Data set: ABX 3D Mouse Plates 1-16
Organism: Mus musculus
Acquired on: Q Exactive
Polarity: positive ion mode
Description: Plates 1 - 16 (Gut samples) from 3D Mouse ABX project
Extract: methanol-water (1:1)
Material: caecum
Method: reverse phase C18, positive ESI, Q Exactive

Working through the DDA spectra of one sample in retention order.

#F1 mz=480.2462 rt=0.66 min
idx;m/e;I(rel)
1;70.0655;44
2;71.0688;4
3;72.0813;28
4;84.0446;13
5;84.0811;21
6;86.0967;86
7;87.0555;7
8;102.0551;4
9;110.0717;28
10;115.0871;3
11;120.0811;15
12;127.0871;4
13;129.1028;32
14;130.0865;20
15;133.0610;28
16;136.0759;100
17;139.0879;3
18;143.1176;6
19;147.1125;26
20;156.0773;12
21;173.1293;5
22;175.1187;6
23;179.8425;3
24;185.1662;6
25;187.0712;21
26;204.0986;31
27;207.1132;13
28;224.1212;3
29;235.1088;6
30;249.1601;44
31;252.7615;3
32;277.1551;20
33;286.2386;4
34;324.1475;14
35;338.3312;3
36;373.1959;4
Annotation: Ion C22H34N5O7+, likely [M+H]+ of C22H33N5O7; structure open. Class: Polypeptides. Confidence 0.98.
Peak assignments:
- m/z 70.0655 C4H8N+
- m/z 72.0813 C4H10N+
- m/z 84.0446 C4H6NO+
- m/z 84.0811 C5H10N+
- m/z 86.0967 C5H12N+
- m/z 87.0555 C3H7N2O+
- m/z 110.0717 C5H8N3+
- m/z 120.0811 C8H10N+
- m/z 129.1028 C6H13N2O+
- m/z 130.0865 C6H12NO2+
- m/z 133.0610 C4H9N2O3+
- m/z 136.0759 C8H10NO+
- m/z 143.1176 C7H15N2O+
- m/z 147.1125 C6H15N2O2+
- m/z 156.0773 C6H10N3O2+
- m/z 173.1293 C8H17N2O2+
- m/z 175.1187 C6H15N4O2+
- m/z 185.1662 C10H21N2O+
- m/z 187.0712 C7H11N2O4+
- m/z 204.0986 C7H14N3O4+
- m/z 207.1132 C11H15N2O2+
- m/z 235.1088 C12H15N2O3+
- m/z 249.1601 C14H21N2O2+
- m/z 277.1551 C15H21N2O3+
- m/z 324.1475 C19H20N2O3+•

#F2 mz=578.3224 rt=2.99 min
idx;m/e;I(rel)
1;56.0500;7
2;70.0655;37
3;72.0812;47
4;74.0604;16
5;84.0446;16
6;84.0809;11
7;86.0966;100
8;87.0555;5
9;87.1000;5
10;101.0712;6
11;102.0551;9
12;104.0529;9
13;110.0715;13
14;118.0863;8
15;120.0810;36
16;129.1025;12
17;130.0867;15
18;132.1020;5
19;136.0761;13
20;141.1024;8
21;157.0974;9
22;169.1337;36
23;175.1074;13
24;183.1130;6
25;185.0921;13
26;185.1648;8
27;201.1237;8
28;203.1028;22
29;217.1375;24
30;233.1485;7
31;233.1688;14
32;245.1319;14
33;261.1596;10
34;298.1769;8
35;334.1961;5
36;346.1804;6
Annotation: The ion is C25H48N5O8S+. This ion alone may not settle the call. Confidence 0.92.
Peak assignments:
- m/z 56.0500 C3H6N+
- m/z 70.0655 C4H8N+
- m/z 72.0812 C4H10N+
- m/z 74.0604 C3H8NO+
- m/z 84.0446 C4H6NO+
- m/z 84.0809 C5H10N+
- m/z 86.0966 C5H12N+
- m/z 87.0555 C3H7N2O+
- m/z 101.0712 C4H9N2O+
- m/z 102.0551 C4H8NO2+
- m/z 104.0529 C4H10NS+
- m/z 110.0715 C5H8N3+
- m/z 118.0863 C5H12NO2+
- m/z 120.0810 C8H10N+
- m/z 129.1025 C6H13N2O+
- m/z 130.0867 C6H12NO2+
- m/z 132.1020 C6H14NO2+
- m/z 136.0761 C8H10NO+
- m/z 141.1024 C7H13N2O+
- m/z 157.0974 C7H13N2O2+
- m/z 169.1337 C9H17N2O+
- m/z 175.1074 C7H15N2O3+
- m/z 183.1130 C9H15N2O2+
- m/z 185.0921 C8H13N2O3+
- m/z 185.1648 C10H21N2O+
- m/z 201.1237 C9H17N2O3+
- m/z 203.1028 C8H15N2O4+
- m/z 217.1375 C10H21N2OS+
- m/z 233.1688 C11H25N2OS+
- m/z 261.1596 C15H21N2O2+
- m/z 298.1769 C14H24N3O4+
- m/z 346.1804 C15H28N3O4S+

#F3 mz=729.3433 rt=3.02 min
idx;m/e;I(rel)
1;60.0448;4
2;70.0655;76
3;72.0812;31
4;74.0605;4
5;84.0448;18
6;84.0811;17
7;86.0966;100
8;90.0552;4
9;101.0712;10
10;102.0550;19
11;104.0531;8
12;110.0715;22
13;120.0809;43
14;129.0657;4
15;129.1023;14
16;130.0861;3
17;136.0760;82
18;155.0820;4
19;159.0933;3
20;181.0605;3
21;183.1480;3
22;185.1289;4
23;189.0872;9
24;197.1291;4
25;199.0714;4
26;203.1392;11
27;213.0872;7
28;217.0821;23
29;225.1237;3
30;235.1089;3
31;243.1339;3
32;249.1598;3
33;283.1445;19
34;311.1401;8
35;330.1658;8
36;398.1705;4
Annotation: Ion C35H49N6O11+, likely [M+H]+ of C35H48N6O11; structure open. Confidence 0.91.
Peak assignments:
- m/z 60.0448 C2H6NO+
- m/z 70.0655 C4H8N+
- m/z 72.0812 C4H10N+
- m/z 84.0448 C4H6NO+
- m/z 84.0811 C5H10N+
- m/z 86.0966 C5H12N+
- m/z 90.0552 C3H8NO2+
- m/z 101.0712 C4H9N2O+
- m/z 102.0550 C4H8NO2+
- m/z 110.0715 C5H8N3+
- m/z 120.0809 C8H10N+
- m/z 129.1023 C6H13N2O+
- m/z 136.0760 C8H10NO+
- m/z 189.0872 C7H13N2O4+
- m/z 197.1291 C10H17N2O2+
- m/z 199.0714 C8H11N2O4+
- m/z 203.1392 C9H19N2O3+
- m/z 213.0872 C9H13N2O4+
- m/z 217.0821 C8H13N2O5+
- m/z 283.1445 C17H19N2O2+
- m/z 311.1401 C18H19N2O3+
- m/z 330.1658 C14H24N3O6+

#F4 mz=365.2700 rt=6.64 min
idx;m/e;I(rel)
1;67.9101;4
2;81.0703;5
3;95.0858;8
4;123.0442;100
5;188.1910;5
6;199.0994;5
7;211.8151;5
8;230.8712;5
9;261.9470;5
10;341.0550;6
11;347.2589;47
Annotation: Ion C22H37O4+, likely [M+H]+ of C22H36O4; structure open. Confidence 0.97.
Peak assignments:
- m/z 81.0703 C6H9+
- m/z 95.0858 C7H11+
- m/z 123.0442 C7H7O2+
- m/z 347.2589 C22H35O3+ (loss of H2O)

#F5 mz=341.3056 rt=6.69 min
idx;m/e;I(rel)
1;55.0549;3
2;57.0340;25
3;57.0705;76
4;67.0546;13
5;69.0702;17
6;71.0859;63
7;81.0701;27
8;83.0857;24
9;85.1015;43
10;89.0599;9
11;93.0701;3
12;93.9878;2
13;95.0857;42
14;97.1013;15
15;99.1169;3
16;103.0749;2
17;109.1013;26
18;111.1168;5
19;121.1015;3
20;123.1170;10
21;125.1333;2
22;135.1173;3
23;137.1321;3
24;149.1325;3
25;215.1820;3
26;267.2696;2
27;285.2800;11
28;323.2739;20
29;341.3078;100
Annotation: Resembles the [M+H-H2O]+ spectrum of MG 14:0 (m/z 285.2424); the precursor differs by +C4H8. (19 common, 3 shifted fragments) Ion formula C21H41O3+. Suggests C4H8 more (longer chain).
Peak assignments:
- m/z 55.0549 C4H7+
- m/z 57.0340 C3H5O+
- m/z 57.0705 C4H9+
- m/z 67.0546 C5H7+
- m/z 69.0702 C5H9+
- m/z 71.0859 C5H11+
- m/z 81.0701 C6H9+
- m/z 83.0857 C6H11+
- m/z 85.1015 C6H13+
- m/z 93.0701 C7H9+
- m/z 95.0857 C7H11+
- m/z 97.1013 C7H13+
- m/z 99.1169 C7H15+
- m/z 103.0749 C5H11O2+
- m/z 109.1013 C8H13+
- m/z 111.1168 C8H15+
- m/z 121.1015 C9H13+
- m/z 123.1170 C9H15+
- m/z 125.1333 C9H17+
- m/z 137.1321 C10H17+
- m/z 149.1325 C11H17+
- m/z 267.2696 C18H35O+ (loss of C3H6O2)
- m/z 285.2800 C18H37O2+ (loss of C3H4O)
- m/z 341.3078 C21H41O3+ precursor
